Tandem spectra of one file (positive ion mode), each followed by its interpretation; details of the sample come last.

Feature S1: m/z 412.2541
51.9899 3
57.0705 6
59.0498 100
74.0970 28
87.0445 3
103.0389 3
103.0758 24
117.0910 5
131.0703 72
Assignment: The ion is C18H38NO9+. Confidence 0.97. Retention 5.7 min.
Peaks: 131.0703 C6H11O3+; 117.0910 C6H13O2+; 103.0758 C5H11O2+; 59.0498 C3H7O+; 57.0705 C4H9+

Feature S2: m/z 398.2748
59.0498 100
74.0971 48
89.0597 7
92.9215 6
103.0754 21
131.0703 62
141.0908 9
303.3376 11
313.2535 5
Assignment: The ion is C18H40NO8+. This ion alone may not settle the call. Confidence 0.91. Retention 5.7 min.
Peaks: 141.0908 C8H13O2+; 131.0703 C6H11O3+; 103.0754 C5H11O2+; 89.0597 C4H9O2+; 59.0498 C3H7O+

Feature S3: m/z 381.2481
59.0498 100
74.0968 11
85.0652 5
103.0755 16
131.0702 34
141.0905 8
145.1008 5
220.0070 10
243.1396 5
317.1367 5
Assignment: Likely formula C18H36O8 ([M+H]+, ion C18H37O8+). Likely class: Organooxygen compounds. Confidence 0.91. Retention 5.8 min.
Peaks: 145.1008 C11H13+; 141.0905 C8H13O2+; 131.0702 C6H11O3+; 103.0755 C5H11O2+; 85.0652 C5H9O+; 59.0498 C3H7O+
Chance of each structure for C18H36O8 [M+H]+: CC(O)COC(C)COC(C)COC(C)COC(C)COC(C)C(=O)O (in silico): 0.18; CC(O)COC(C)COC(C)COC(C)C(=O)OC(C)COC(C)CO: 0.05; CC(O)COC(C)COC(C)COC(C)COC(C)COCCC(=O)O: 0.03; other: 0.74

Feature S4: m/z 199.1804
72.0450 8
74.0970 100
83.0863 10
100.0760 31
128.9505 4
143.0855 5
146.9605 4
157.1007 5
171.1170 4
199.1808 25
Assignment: Likely formula C11H22N2O ([M+H]+, ion C11H23N2O+). Likely class: Organic carbonic acids and derivatives. Confidence 0.95. Retention 5.8 min.
Peaks: 199.1808 precursor; 100.0760 C5H10NO+ (C6H13N lost); 83.0863 C6H11+; 74.0970 C4H12N+; 72.0450 C3H6NO+
Chance of each structure for C11H22N2O [M+H]+: 3-cyclohexyl-1,1-diethylurea, CCN(CC)C(=O)NC1CCCCC1: 0.20; other: 0.80

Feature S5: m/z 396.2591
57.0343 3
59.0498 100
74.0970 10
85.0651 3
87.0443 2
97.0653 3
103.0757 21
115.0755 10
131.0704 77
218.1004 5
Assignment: Likely formula C18H34O8 ([M+NH4]+, ion C18H38NO8+). Confidence 0.92. Retention 5.8 min.
Peaks: 131.0704 C6H11O3+; 115.0755 C6H11O2+; 103.0757 C5H11O2+; 59.0498 C3H7O+

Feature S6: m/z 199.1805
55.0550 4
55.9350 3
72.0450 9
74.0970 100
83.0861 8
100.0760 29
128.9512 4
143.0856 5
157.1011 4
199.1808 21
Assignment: Likely formula C11H22N2O ([M+H]+, ion C11H23N2O+). Likely class: Organic carbonic acids and derivatives. Confidence 0.94. Retention 5.9 min.
Peaks: 199.1808 precursor; 100.0760 C5H10NO+ (C6H13N lost); 83.0861 C6H11+; 74.0970 C4H12N+; 72.0450 C3H6NO+
Chance of each structure for C11H22N2O [M+H]+: 3-cyclohexyl-1,1-diethylurea, CCN(CC)C(=O)NC1CCCCC1: 0.20; other: 0.80

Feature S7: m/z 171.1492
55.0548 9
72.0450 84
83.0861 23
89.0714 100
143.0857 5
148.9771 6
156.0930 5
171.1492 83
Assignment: Likely formula C9H18N2O ([M+H]+, ion C9H19N2O+). Confidence 0.90. Retention 5.9 min.
Peaks: 171.1492 precursor; 89.0714 C3H9N2O+ (C6H10 lost); 83.0861 C6H11+ (C3H8N2O lost); 72.0450 C3H6NO+ (C6H13N lost); 55.0548 C4H7+
Chance of each structure for C9H18N2O [M+H]+: 3-Cyclohexyl-1,1-dimethylurea, CN(C)C(=O)NC1CCCCC1: 0.24; other: 0.76

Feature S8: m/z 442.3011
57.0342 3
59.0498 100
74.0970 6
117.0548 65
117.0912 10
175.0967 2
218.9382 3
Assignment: Likely formula C20H40O9 ([M+NH4]+, ion C20H44NO9+). Confidence 0.96. Retention 5.9 min.
Peaks: 117.0912 C6H13O2+; 117.0548 C5H9O3+; 59.0498 C3H7O+

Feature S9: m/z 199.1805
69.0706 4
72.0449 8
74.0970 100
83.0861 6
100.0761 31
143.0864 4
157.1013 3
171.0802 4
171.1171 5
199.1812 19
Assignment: Likely formula C11H22N2O ([M+H]+, ion C11H23N2O+). Likely class: Organic carbonic acids and derivatives. Confidence 0.96. Retention 6.0 min.
Peaks: 199.1812 precursor; 100.0761 C5H10NO+ (C6H13N lost); 83.0861 C6H11+; 74.0970 C4H12N+; 72.0449 C3H6NO+
Chance of each structure for C11H22N2O [M+H]+: 3-cyclohexyl-1,1-diethylurea, CCN(CC)C(=O)NC1CCCCC1: 0.46; other: 0.54

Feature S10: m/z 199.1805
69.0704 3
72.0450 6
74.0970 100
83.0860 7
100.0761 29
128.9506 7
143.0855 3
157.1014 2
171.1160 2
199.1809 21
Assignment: Likely formula C11H22N2O ([M+H]+, ion C11H23N2O+). Confidence 0.95. Retention 6.1 min.
Peaks: 199.1809 precursor; 100.0761 C5H10NO+ (C6H13N lost); 83.0860 C6H11+; 74.0970 C4H12N+; 72.0450 C3H6NO+
Chance of each structure for C11H22N2O [M+H]+: 3-cyclohexyl-1,1-diethylurea, CCN(CC)C(=O)NC1CCCCC1: 0.20; other: 0.80

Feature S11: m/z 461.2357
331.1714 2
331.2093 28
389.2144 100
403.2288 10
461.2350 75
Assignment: Likely formula C20H38O10 ([M+Na]+, ion C20H38NaO10+). Likely class: Carboxylic acids and derivatives. Confidence 0.98. Retention 6.1 min.
Peaks: 461.2350 precursor; 389.2144 C17H34NaO8+ (C3H4O2 lost); 331.2093 C15H32NaO6+
Chance of each structure for C20H38O10 [M+Na]+: CC(COC(C)COC(C)COC(C)COC(C)COC(C)C(=O)O)OCC(=O)O (in silico): 0.12; C=CCOCCOCCOCCOCCOCCOCCOCCOCCC(=O)O: 0.07; other: 0.81

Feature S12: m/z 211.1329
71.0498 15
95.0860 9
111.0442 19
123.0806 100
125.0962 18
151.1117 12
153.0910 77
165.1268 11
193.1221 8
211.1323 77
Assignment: The ion is C12H19O3+. Confidence 1.00. Retention 6.1 min.
Peaks: 211.1323 precursor; 193.1221 C12H17O2+ (H2O lost); 165.1268 C11H17O+ (CH2O2 lost); 153.0910 C9H13O2+ (C3H6O lost); 151.1117 C10H15O+ (C2H4O2 lost); 125.0962 C8H13O+ (C4H6O2 lost); 123.0806 C8H11O+ (C4H8O2 lost); 111.0442 C6H7O2+; 95.0860 C7H11+; 71.0498 C4H7O+

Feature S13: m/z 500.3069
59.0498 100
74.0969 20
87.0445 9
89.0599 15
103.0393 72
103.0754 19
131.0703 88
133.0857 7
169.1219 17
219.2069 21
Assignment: Likely formula C22H42O11 ([M+NH4]+, ion C22H46NO11+). Likely class: Carboxylic acids and derivatives. Confidence 0.96. Retention 6.1 min.
Peaks: 169.1219 C10H17O2+; 133.0857 C6H13O3+; 131.0703 C6H11O3+; 103.0754 C5H11O2+; 103.0393 C4H7O3+; 89.0599 C4H9O2+; 87.0445 C4H7O2+; 59.0498 C3H7O+

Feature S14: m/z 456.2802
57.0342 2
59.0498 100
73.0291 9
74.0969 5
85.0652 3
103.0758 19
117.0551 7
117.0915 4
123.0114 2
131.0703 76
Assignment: Likely formula C20H38O10 ([M+NH4]+, ion C20H42NO10+). Confidence 0.95. Retention 6.2 min.
Peaks: 131.0703 C6H11O3+; 117.0551 C5H9O3+; 103.0758 C5H11O2+; 73.0291 C3H5O2+; 59.0498 C3H7O+

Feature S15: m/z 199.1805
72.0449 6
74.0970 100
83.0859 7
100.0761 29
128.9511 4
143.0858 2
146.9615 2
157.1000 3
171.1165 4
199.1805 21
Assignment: Likely formula C11H22N2O ([M+H]+, ion C11H23N2O+). Likely class: Organic carbonic acids and derivatives. Confidence 0.95. Retention 6.2 min.
Peaks: 199.1805 precursor; 100.0761 C5H10NO+ (C6H13N lost); 83.0859 C6H11+; 74.0970 C4H12N+; 72.0449 C3H6NO+
Chance of each structure for C11H22N2O [M+H]+: 3-cyclohexyl-1,1-diethylurea, CCN(CC)C(=O)NC1CCCCC1: 0.20; other: 0.80

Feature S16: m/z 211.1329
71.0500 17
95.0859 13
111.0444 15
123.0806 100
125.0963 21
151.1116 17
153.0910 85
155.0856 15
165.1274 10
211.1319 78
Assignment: The ion is C12H19O3+. Confidence 1.00. Retention 6.2 min.
Peaks: 211.1319 precursor; 165.1274 C11H17O+ (CH2O2 lost); 153.0910 C9H13O2+ (C3H6O lost); 151.1116 C10H15O+ (C2H4O2 lost); 125.0963 C8H13O+ (C4H6O2 lost); 123.0806 C8H11O+ (C4H8O2 lost); 111.0444 C6H7O2+; 95.0859 C7H11+; 71.0500 C4H7O+

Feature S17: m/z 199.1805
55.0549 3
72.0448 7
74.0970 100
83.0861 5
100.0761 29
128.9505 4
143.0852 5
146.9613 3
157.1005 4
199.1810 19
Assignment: Likely formula C11H22N2O ([M+H]+, ion C11H23N2O+). Confidence 0.94. Retention 6.3 min.
Peaks: 199.1810 precursor; 100.0761 C5H10NO+ (C6H13N lost); 83.0861 C6H11+; 74.0970 C4H12N+; 72.0448 C3H6NO+
Chance of each structure for C11H22N2O [M+H]+: 3-cyclohexyl-1,1-diethylurea, CCN(CC)C(=O)NC1CCCCC1: 0.20; other: 0.80

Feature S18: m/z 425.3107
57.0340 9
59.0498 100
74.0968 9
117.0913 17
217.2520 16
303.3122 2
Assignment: C21H44O8, seen as [M+H]+; assigned to PPG (7), CC(O)COC(C)COC(C)COC(C)COC(C)COC(C)COC(C)CO. Confidence 0.95. Retention 6.3 min.
Peaks: 117.0913 C6H13O2+; 59.0498 C3H7O+; 57.0340 C3H5O+
Chance of each structure for C21H44O8 [M+H]+: PPG (7), CC(O)COC(C)COC(C)COC(C)COC(C)COC(C)COC(C)CO: 0.95; other: 0.05

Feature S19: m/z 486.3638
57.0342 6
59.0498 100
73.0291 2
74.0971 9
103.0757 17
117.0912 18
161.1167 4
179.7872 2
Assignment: Likely formula C23H48O9 ([M+NH4]+, ion C23H52NO9+). Likely class: Organooxygen compounds. Confidence 0.96. Retention 6.3 min.
Peaks: 161.1167 C8H17O3+; 117.0912 C6H13O2+; 103.0757 C5H11O2+; 59.0498 C3H7O+; 57.0342 C3H5O+
Chance of each structure for C23H48O9 [M+NH4]+: CC(O)COC(C)COC(C)COC(C)COC(C)COC(C)COC(C)COCCO (in silico): 0.09; CC(CO)OCC(C)OCC(C)OCC(C)OCC(C)OCC(C)OCC(C)OCCO (in silico): 0.03; other: 0.88

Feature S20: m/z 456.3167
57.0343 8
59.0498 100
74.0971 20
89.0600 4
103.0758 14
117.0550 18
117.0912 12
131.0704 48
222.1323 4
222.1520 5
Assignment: The ion is C21H46NO9+. Confidence 0.97. Retention 6.3 min.
Peaks: 131.0704 C6H11O3+; 117.0912 C6H13O2+; 117.0550 C5H9O3+; 103.0758 C5H11O2+; 59.0498 C3H7O+; 57.0343 C3H5O+

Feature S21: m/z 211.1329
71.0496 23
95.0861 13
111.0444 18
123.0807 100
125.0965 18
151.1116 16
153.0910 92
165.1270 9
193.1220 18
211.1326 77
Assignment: The ion is C12H19O3+. Confidence 1.00. Retention 6.3 min.
Peaks: 211.1326 precursor; 193.1220 C12H17O2+ (H2O lost); 165.1270 C11H17O+ (CH2O2 lost); 153.0910 C9H13O2+ (C3H6O lost); 151.1116 C10H15O+ (C2H4O2 lost); 125.0965 C8H13O+ (C4H6O2 lost); 123.0807 C8H11O+ (C4H8O2 lost); 111.0444 C6H7O2+; 95.0861 C7H11+; 71.0496 C4H7O+

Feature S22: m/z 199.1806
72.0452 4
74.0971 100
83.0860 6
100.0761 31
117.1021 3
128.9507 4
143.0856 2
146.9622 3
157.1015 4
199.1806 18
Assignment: Likely formula C11H22N2O ([M+H]+, ion C11H23N2O+). Likely class: Organic carbonic acids and derivatives. Confidence 0.95. Retention 6.4 min.
Peaks: 199.1806 precursor; 100.0761 C5H10NO+ (C6H13N lost); 83.0860 C6H11+; 74.0971 C4H12N+; 72.0452 C3H6NO+
Chance of each structure for C11H22N2O [M+H]+: 3-cyclohexyl-1,1-diethylurea, CCN(CC)C(=O)NC1CCCCC1: 0.20; other: 0.80

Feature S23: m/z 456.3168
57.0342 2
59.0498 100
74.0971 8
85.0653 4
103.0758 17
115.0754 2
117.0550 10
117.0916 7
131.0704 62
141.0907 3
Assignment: Likely formula C21H42O9 ([M+NH4]+, ion C21H46NO9+). Confidence 0.97. Retention 6.4 min.
Peaks: 131.0704 C6H11O3+; 117.0916 C6H13O2+; 117.0550 C5H9O3+; 103.0758 C5H11O2+; 59.0498 C3H7O+
Chance of each structure for C21H42O9 [M+NH4]+: CC(O)COC(C)COC(C)COC(C)COC(C)COC(C)COC(C)C(=O)O (in silico): 0.06; CC(O)COC(C)COC(C)COC(C)COC(C)COC(C)COCCC(=O)O: 0.04; other: 0.90

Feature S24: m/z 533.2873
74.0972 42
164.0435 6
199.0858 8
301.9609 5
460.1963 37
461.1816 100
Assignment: Not annotated. Retention 6.4 min.

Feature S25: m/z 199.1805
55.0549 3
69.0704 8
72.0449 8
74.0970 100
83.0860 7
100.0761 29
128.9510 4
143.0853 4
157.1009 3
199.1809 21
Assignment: Likely formula C11H22N2O ([M+H]+, ion C11H23N2O+). Likely class: Organic carbonic acids and derivatives. Confidence 0.94. Retention 6.5 min.
Peaks: 199.1809 precursor; 100.0761 C5H10NO+ (C6H13N lost); 83.0860 C6H11+; 74.0970 C4H12N+; 72.0449 C3H6NO+; 69.0704 C5H9+
Chance of each structure for C11H22N2O [M+H]+: 3-cyclohexyl-1,1-diethylurea, CCN(CC)C(=O)NC1CCCCC1: 0.20; other: 0.80

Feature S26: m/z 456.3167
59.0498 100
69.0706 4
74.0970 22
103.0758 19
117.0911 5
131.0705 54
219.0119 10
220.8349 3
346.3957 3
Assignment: The ion is C21H46NO9+. Confidence 0.97. Retention 6.5 min.
Peaks: 131.0705 C6H11O3+; 117.0911 C6H13O2+; 103.0758 C5H11O2+; 69.0706 C5H9+; 59.0498 C3H7O+

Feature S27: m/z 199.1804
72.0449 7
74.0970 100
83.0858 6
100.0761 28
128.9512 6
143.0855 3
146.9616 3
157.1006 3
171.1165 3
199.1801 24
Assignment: Likely formula C11H22N2O ([M+H]+, ion C11H23N2O+). Likely class: Organic carbonic acids and derivatives. Confidence 0.94. Retention 6.6 min.
Peaks: 199.1801 precursor; 100.0761 C5H10NO+ (C6H13N lost); 83.0858 C6H11+; 74.0970 C4H12N+; 72.0449 C3H6NO+
Chance of each structure for C11H22N2O [M+H]+: 3-cyclohexyl-1,1-diethylurea, CCN(CC)C(=O)NC1CCCCC1: 0.20; other: 0.80

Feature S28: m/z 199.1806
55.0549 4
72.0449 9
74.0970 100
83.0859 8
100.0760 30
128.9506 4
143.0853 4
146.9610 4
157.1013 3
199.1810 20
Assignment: Likely formula C11H22N2O ([M+H]+, ion C11H23N2O+). Likely class: Organic carbonic acids and derivatives. Confidence 0.95. Retention 6.7 min.
Peaks: 199.1810 precursor; 100.0760 C5H10NO+ (C6H13N lost); 83.0859 C6H11+; 74.0970 C4H12N+; 72.0449 C3H6NO+; 55.0549 C4H7+
Chance of each structure for C11H22N2O [M+H]+: 3-cyclohexyl-1,1-diethylurea, CCN(CC)C(=O)NC1CCCCC1: 0.20; other: 0.80

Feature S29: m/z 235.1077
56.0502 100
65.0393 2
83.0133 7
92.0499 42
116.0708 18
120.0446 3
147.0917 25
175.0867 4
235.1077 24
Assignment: The ion is C12H15N2O3+. Confidence 0.99. Retention 6.7 min.
Peaks: 235.1077 precursor; 175.0867 C10H11N2O+ (C2H4O2 lost); 147.0917 C9H11N2+ (C3H4O3 lost); 116.0708 C5H10NO2+; 92.0499 C6H6N+; 83.0133 C4H3O2+; 56.0502 C3H6N+

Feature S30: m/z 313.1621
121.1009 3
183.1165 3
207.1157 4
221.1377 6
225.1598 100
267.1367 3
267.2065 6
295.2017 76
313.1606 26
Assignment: Not annotated. Retention 6.7 min.

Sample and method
Source given for the study: environmental samples
MS platform: Q Exactive HF
Preparation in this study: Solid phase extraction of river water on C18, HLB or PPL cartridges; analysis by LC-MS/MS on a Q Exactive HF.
Study design: Comparison of three solid phase extraction sorbents (C18, HLB, PPL) for extracting dissolved organic matter from river water for non-targeted LC-MS/MS. Two water types (RH2O and aH2O) were extracted with each sorbent, alongside blanks and a QC mix.
Material: river water dissolved organic matter
Extract: HLB solid phase extraction
Data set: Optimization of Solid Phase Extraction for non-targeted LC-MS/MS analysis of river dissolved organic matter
